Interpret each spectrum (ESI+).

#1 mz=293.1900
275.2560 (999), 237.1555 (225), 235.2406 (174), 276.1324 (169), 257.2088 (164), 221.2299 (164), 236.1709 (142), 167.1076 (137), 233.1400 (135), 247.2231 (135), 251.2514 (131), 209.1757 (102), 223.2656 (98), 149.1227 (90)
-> No confident match or formula. Retention 751 s.

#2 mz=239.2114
239.2119 (999, C14H27N2O+ precursor), 182.1537 (380, C11H20NO+ loss of C3H7N), 222.1848 (162, C14H24NO+ loss of NH3), 196.1693 (130, C12H22NO+ loss of C2H5N), 221.2017 (96, C14H25N2+ loss of H2O), 124.1119 (83, C8H14N+), 164.1432 (70, C11H18N+ loss of C3H9NO), 139.1115 (66, C9H15O+), 138.1275 (62, C9H16N+), 125.0959 (50, C8H13O+), 98.0964 (47, C6H12N+), 178.1589 (31, C12H20N+ loss of C2H7NO), 105.0335 (21, C7H5O+), 165.1271 (20, C11H17O+ loss of C3H10N2)
-> Likely formula C14H26N2O ([M+H]+, ion C14H27N2O+). (p = 0.71). Retention 766 s.

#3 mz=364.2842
364.2824 (999, C22H38NO3+ precursor), 347.2574 (189, C22H35O3+ loss of NH3), 210.2210 (110, C14H28N+), 149.0591 (95, C9H9O2+), 109.1009 (87, C8H13+), 346.2729 (83, C22H36NO2+ loss of H2O), 123.0801 (48, C8H11O+), 329.2460 (47, C22H33O2+ loss of H2O + NH3), 149.0220 (46), 123.1148 (46), 198.8682 (44), 133.0849 (42), 155.1681 (37), 113.0599 (36, C6H9O2+)
-> The ion is C22H38NO3+. (p = 0.99). Retention 770 s.

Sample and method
Organism or sample type: Homo sapiens
MS platform: LTQ Orbitrap Velos
Method: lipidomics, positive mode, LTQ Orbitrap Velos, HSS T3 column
Material: primary human airway epithelial cells
Extract: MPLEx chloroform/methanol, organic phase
Time: 0 h
Treatment: icMERS-CoV infection
Dataset: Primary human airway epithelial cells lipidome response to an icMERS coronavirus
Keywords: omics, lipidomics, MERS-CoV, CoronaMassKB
